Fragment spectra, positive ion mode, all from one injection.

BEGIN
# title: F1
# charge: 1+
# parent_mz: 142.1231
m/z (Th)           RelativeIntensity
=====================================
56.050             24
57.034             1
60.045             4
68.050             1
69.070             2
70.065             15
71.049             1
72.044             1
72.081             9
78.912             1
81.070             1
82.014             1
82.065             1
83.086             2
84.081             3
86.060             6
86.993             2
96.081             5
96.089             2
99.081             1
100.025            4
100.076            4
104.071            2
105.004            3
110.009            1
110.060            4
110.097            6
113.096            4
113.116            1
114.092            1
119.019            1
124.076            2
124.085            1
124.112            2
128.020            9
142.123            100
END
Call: Main product ions: 110.097 C7H12N+, 96.081 C6H10N+, 86.060 C4H8NO+, 72.081 C4H10N+, 70.065 C4H8N+, 56.050 C3H6N+. Ion formula C8H16NO+; adduct and structure open. Elutes at 693 s.

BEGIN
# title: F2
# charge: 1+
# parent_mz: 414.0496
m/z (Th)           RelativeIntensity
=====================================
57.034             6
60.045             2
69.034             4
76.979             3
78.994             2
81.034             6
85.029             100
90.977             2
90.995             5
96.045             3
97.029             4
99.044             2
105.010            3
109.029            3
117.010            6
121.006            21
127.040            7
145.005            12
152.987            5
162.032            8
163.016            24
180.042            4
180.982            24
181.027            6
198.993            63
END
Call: Fragments: 198.993 C6H9Cl2O3+, 85.029 C4H5O2+. [M+NH4]+, C12H19Cl3O8, OCC1OC(OC2(CCl)OC(CCl)C(O)C2O)C(O)C(O)C1Cl, Sucralose [level 2] Isomers are not excluded. Belongs to Organooxygen compounds. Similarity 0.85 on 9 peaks. Elutes at 615 s.

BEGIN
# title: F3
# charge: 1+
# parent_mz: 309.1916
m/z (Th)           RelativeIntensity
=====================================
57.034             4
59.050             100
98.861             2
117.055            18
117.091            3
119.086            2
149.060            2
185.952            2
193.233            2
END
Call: Fragments: 117.055 C5H9O3+, 59.050 C3H7O+, 57.034 C3H5O+. Best ion formula, uncertain: C14H29O7+. Elutes at 615 s.

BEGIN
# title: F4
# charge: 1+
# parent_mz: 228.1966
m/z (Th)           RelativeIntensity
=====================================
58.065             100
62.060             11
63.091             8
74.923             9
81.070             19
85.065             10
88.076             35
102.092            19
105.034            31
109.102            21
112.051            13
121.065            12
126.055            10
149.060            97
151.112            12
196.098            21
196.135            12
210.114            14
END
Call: Main product ions: 109.102 C8H13+, 88.076 C4H10NO+, 58.065 C3H8N+. Ion formula C13H26NO2+; adduct and structure open. Elutes at 747 s.

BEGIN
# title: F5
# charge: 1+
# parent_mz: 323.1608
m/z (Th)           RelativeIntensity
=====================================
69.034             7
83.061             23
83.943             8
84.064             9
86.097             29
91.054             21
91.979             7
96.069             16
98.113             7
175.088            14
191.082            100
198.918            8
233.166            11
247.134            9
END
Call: Main product ions: 191.082 C10H11N2O2+, 86.097 C5H12N+, 83.061 C4H7N2+. Ion C16H23N2O5+, likely [M+H]+ of C16H22N2O5; structure open. Elutes at 628 s.

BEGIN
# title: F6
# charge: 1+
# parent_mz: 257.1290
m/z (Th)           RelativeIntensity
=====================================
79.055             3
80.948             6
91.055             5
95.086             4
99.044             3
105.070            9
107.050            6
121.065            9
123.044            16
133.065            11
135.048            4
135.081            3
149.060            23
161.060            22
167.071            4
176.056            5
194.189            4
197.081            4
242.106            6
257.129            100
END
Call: Peaks explained: 161.060 C10H9O2+, 149.060 C9H9O2+. Ion formula C15H17N2O2+; adduct and structure open. Elutes at 666 s.

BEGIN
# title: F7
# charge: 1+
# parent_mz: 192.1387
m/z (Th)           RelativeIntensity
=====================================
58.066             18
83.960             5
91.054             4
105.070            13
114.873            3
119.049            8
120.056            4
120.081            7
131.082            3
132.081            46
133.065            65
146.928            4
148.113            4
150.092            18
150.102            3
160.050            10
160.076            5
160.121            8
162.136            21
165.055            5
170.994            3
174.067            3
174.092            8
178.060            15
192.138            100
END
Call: Fragment formulas: 133.065 C9H9O+, 132.081 C9H10N+. Ion formula C12H18NO+; adduct and structure open. Elutes at 770 s.

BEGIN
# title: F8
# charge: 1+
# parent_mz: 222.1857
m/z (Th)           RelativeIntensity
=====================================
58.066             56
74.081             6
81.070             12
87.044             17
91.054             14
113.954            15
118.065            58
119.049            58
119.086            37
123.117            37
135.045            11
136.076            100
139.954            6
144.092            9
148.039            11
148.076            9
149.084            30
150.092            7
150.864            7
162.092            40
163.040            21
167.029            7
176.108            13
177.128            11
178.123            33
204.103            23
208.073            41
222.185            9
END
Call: Fragments: 136.076 C8H10NO+, 118.065 C8H8N+. Ion formula C14H24NO+; adduct and structure open. Elutes at 647 s.

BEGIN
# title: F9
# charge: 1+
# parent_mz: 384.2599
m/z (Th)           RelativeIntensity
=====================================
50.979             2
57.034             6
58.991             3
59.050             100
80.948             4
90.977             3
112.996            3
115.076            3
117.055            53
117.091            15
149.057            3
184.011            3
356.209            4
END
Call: Main product ions: 117.091 C6H13O2+, 117.055 C5H9O3+, 59.050 C3H7O+, 57.034 C3H5O+. Ion C17H38NO8+, likely [M+NH4]+ of C17H34O8; structure open. Elutes at 684 s.

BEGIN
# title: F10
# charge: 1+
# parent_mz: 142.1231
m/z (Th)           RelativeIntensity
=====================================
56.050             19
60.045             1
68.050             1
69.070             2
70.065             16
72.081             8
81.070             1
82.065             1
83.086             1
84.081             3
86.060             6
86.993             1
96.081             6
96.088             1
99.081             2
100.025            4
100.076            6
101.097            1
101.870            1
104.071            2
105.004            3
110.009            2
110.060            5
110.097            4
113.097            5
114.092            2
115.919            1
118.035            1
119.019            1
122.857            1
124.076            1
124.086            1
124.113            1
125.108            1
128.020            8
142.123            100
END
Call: Peaks explained: 72.081 C4H10N+, 70.065 C4H8N+, 56.050 C3H6N+. Ion formula C8H16NO+; adduct and structure open. Elutes at 655 s.

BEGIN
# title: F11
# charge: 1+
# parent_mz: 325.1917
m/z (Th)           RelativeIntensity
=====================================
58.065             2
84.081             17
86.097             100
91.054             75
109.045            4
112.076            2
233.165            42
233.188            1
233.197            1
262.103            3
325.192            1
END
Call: Peaks explained: 233.165 C14H21N2O+, 91.054 C7H7+, 86.097 C5H12N+. Ion formula C20H25N2O2+; adduct and structure open. Elutes at 770 s.

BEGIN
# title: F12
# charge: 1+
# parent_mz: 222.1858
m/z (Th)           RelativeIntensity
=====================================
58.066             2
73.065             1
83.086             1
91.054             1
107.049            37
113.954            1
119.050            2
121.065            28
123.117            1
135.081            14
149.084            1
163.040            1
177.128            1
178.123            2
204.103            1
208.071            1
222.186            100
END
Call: Marker ions: 91.054 benzyl/tropylium, 58.066 dimethyliminium. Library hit: Tapentadol; C14H23NO; [M+H]+; CCC(c1cccc(O)c1)C(C)CN(C)C. Stereochemistry is not determined. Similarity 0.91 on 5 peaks. Elutes at 683 s.

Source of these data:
Acquired on: Q Exactive
Preparation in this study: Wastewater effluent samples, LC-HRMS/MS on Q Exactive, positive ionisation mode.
Method: positive mode LC-MS/MS Q Exactive
Material: wastewater effluent
Study: Retrospective Non-target Analysis to Support Regulatory Water Monitoring of Swiss Wastewater
Accession: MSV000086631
